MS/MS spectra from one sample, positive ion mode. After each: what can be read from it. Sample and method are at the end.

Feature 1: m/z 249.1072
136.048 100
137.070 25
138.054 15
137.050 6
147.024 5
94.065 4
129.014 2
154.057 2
The ion is C8H14N6NaO2+. Another ion of the same compound would help confirm this. It comes off at 16 s.
Peak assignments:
  136.048: C4H7N3NaO+

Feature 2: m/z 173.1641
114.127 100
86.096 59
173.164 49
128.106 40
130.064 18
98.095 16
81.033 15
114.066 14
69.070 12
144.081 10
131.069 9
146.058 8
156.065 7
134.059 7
The ion is C9H21N2O+. It comes off at 21 s.
Peak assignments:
  69.070: C5H9+
  81.033: C5H5O+ (loss of C4H16N2)
  86.096: C5H12N+ (loss of C4H9NO)
  98.095: C6H12N+ (loss of C3H9NO)
  114.127: C7H16N+ (loss of C2H5NO)
  128.106: C7H14NO+ (loss of C2H7N)
  173.164: precursor

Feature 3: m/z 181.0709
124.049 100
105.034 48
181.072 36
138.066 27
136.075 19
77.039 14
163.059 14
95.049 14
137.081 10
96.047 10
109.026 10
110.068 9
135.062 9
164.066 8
Likely formula C7H8N4O2 ([M+H]+, ion C7H9N4O2+). It comes off at 29 s.
Possible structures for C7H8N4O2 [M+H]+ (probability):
  Theophylline, Cn1c(=O)c2[nH]cnc2n(C)c1=O, p=0.11
  Paraxanthine, Cn1c(O)nc2ncn(C)c2c1=O, p=0.07
  something else, p=0.82
Peak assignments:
  124.049: C5H6N3O+ (loss of C2H3NO)
  137.081: C6H9N4+ (loss of CO2)
  138.066: C6H8N3O+ (loss of HNCO)
  181.072: precursor

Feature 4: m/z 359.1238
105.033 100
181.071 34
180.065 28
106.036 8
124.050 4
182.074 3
The ion is C18H19N2O6+. It comes off at 57 s.
Possible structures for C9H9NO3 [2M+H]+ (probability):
  Hippuric acid, O=C(O)CNC(=O)c1ccccc1, p=0.30
  something else, p=0.70
Peak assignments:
  105.033: C7H5O+
  180.065: C9H10NO3+

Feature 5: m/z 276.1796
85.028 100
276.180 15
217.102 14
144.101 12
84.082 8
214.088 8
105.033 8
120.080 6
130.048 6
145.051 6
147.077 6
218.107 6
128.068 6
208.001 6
Lipid: CAR 6:0;O (C13H25NO5, [M+H]+). It comes off at 58 s.
Peak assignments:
  85.028: C4H5O2+
  105.033: C7H5O+
  120.080: C8H10N+
  144.101: C7H14NO2+
  276.180: precursor

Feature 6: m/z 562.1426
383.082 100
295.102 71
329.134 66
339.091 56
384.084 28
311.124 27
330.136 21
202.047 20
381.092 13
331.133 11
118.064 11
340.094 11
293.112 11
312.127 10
No annotation. It comes off at 86 s.

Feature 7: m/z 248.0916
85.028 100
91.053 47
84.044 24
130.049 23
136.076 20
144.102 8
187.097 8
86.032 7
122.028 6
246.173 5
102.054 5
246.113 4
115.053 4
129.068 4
Likely formula C13H13NO4 ([M+H]+, ion C13H14NO4+). It comes off at 102 s.
Peak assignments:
  84.044: C4H6NO+
  85.028: C4H5O2+
  91.053: C7H7+
  102.054: C4H8NO2+
  130.049: C5H8NO3+

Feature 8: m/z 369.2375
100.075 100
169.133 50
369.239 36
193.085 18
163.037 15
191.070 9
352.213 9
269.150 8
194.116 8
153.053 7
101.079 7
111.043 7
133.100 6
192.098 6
The ion is C19H33N2O5+. It comes off at 191 s.
Peak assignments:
  100.075: C5H10NO+
  111.043: C6H7O2+
  133.100: C10H13+
  163.037: C9H7O3+
  169.133: C9H17N2O+
  191.070: C11H11O3+
  193.085: C11H13O3+
  194.116: C11H16NO2+
  369.239: precursor

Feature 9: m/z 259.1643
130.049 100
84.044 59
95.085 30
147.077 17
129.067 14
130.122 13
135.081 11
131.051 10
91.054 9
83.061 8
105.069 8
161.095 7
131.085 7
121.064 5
Likely formula C12H22N2O4 ([M+H]+, ion C12H23N2O4+). It comes off at 192 s.
Possible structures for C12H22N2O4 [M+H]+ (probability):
  Gln-C7:0, CCCCCCC(=O)NC(CCC(N)=O)C(=O)O, p=0.19
  4-methylhexanoylglutamine, CCC(C)CCC(=O)NC(CCC(N)=O)C(=O)O, p=0.10
  CC(C)CCCC(=O)NC(CCC(N)=O)C(=O)O (in silico), p=0.06
  something else, p=0.65
Peak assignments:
  84.044: C4H6NO+
  91.054: C7H7+
  95.085: C7H11+
  105.069: C8H9+
  121.064: C8H9O+
  130.049: C5H8NO3+
  130.122: C7H16NO+
  131.085: C10H11+
  135.081: C9H11O+
  161.095: C11H13O+ (loss of CH10N2O3)

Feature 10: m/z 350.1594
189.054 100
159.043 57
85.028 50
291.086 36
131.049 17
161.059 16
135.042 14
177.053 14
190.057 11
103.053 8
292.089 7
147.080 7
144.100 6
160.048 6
The ion is C18H24NO6+. It comes off at 212 s.
Peak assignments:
  85.028: C4H5O2+
  103.053: C8H7+
  131.049: C9H7O+
  144.100: C7H14NO2+
  147.080: C10H11O+
  159.043: C10H7O2+
  161.059: C10H9O2+
  177.053: C10H9O3+
  189.054: C11H9O3+
  291.086: C15H15O6+ (loss of C3H9N)

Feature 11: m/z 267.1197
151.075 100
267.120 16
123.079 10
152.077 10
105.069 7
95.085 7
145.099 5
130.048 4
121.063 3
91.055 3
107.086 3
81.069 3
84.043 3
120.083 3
Likely formula C12H20O5 ([M+Na]+, ion C12H20NaO5+). Another ion of the same compound would help confirm this. It comes off at 219 s.
Peak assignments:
  95.085: C7H11+
  105.069: C8H9+
  123.079: C8H11O+
  151.075: C9H11O2+
  267.120: precursor

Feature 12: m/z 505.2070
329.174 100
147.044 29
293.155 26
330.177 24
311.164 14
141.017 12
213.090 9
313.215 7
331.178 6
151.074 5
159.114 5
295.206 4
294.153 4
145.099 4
Unknown. It comes off at 231 s.

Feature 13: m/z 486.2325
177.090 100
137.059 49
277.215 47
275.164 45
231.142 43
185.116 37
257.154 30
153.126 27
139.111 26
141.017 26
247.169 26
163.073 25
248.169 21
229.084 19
Likely formula C23H32O10 ([M+NH4]+, ion C23H36NO10+). It comes off at 259 s.
Peak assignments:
  137.059: C8H9O2+
  139.111: C9H15O+
  141.017: C6H5O4+
  153.126: C10H17O+
  177.090: C11H13O2+
  185.116: C10H17O3+
  229.084: C14H13O3+
  247.169: C16H23O2+
  275.164: C17H23O3+
  277.215: C18H29O2+

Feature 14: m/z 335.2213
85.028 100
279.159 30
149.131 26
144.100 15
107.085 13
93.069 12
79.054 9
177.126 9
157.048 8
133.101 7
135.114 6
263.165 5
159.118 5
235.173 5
The ion is C20H31O4+. It comes off at 268 s.
Peak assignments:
  79.054: C6H7+
  85.028: C4H5O2+
  93.069: C7H9+
  107.085: C8H11+
  133.101: C10H13+
  149.131: C11H17+
  157.048: C7H9O4+
  177.126: C12H17O+

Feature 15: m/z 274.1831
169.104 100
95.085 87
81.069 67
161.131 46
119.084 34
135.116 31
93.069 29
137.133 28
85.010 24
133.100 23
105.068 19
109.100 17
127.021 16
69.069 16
Ion formula probably C14H28NO2S+. It comes off at 281 s.
Peak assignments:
  69.069: C5H9+
  81.069: C6H9+
  85.010: C4H5S+
  93.069: C7H9+
  95.085: C7H11+
  105.068: C8H9+
  109.100: C8H13+
  119.084: C9H11+
  127.021: C6H7OS+
  133.100: C10H13+
  135.116: C10H15+
  137.133: C10H17+
  161.131: C12H17+
  169.104: C10H17S+

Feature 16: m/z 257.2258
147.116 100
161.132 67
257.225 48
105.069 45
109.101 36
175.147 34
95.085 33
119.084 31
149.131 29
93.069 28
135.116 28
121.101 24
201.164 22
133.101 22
The ion is C19H29+. It comes off at 282 s.
Possible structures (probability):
  Androstane-3,17-diol, CC12CCC3C(CCC4CC(O)CCC43C)C1CCC2O as [M+H-2H2O]+, p=0.17
  CC12CCCC1C1CC=C3CC(O)CCC3(C)C1CC2 as [M+H-H2O]+, p=0.09
  CC12CCCC=C1CCC1C2CCC2(C)C(O)CCC12 as [M+H-H2O]+, p=0.09
  something else, p=0.65
Peak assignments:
  93.069: C7H9+
  95.085: C7H11+
  105.069: C8H9+
  109.101: C8H13+
  119.084: C9H11+
  121.101: C9H13+
  133.101: C10H13+
  135.116: C10H15+
  147.116: C11H15+
  149.131: C11H17+
  161.132: C12H17+ (loss of C7H12)
  175.147: C13H19+ (loss of C6H10)
  257.225: precursor

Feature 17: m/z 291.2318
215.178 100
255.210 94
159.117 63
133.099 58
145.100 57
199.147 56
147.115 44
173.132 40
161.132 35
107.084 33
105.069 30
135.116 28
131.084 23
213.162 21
Likely formula C19H30O2 ([M+H]+, ion C19H31O2+). It comes off at 285 s.
Possible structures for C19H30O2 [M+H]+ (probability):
  Androsterone, CC12CCC3C(CCC4CC(O)CCC43C)C1CCC2=O, p=0.23
  CC12CCC(O)CC1CCC1C3CCC(=O)CC3CCC12, p=0.06
  3-Hydroxyandrostan-16-one, CC12CCC3C(CCC4CC(O)CCC43C)C1CC(=O)C2, p=0.06
  CC12CCC3C(CCC4(C)C(=O)CCC34)C1CCC(O)C2, p=0.03
  something else, p=0.62
Peak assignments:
  105.069: C8H9+
  131.084: C10H11+
  133.099: C10H13+
  135.116: C10H15+
  145.100: C11H13+
  147.115: C11H15+
  159.117: C12H15+
  161.132: C12H17+
  173.132: C13H17+
  213.162: C16H21+ (loss of C3H10O2)
  215.178: C16H23+ (loss of C3H8O2)
  255.210: C19H27+ (loss of 2 H2O)

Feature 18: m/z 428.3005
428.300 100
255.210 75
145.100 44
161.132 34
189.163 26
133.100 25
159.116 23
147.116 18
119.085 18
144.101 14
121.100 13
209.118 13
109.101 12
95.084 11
Ion C23H42NO6+; neutral C23H41NO6, RDBE 4; structure open. It comes off at 287 s.
Peak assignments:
  95.084: C7H11+
  109.101: C8H13+
  119.085: C9H11+
  121.100: C9H13+
  133.100: C10H13+
  144.101: C7H14NO2+
  145.100: C11H13+
  147.116: C11H15+
  159.116: C12H15+
  161.132: C12H17+
  189.163: C14H21+
  209.118: C15H15N+•
  428.300: precursor

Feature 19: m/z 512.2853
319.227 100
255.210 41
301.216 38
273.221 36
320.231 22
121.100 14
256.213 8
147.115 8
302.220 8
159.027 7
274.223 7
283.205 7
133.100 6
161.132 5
The ion is C26H42NO9+. It comes off at 298 s.
Peak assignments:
  121.100: C9H13+
  133.100: C10H13+
  147.115: C11H15+
  159.027: C6H7O5+
  161.132: C12H17+
  255.210: C19H27+
  273.221: C19H29O+
  283.205: C20H27O+
  301.216: C20H29O2+
  319.227: C23H29N+•

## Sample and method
Species: Homo sapiens
Acquired on: maXis
Material: urine
Treatment: flash freeze
Title: Urine Storage Study 5.16.22
Keywords: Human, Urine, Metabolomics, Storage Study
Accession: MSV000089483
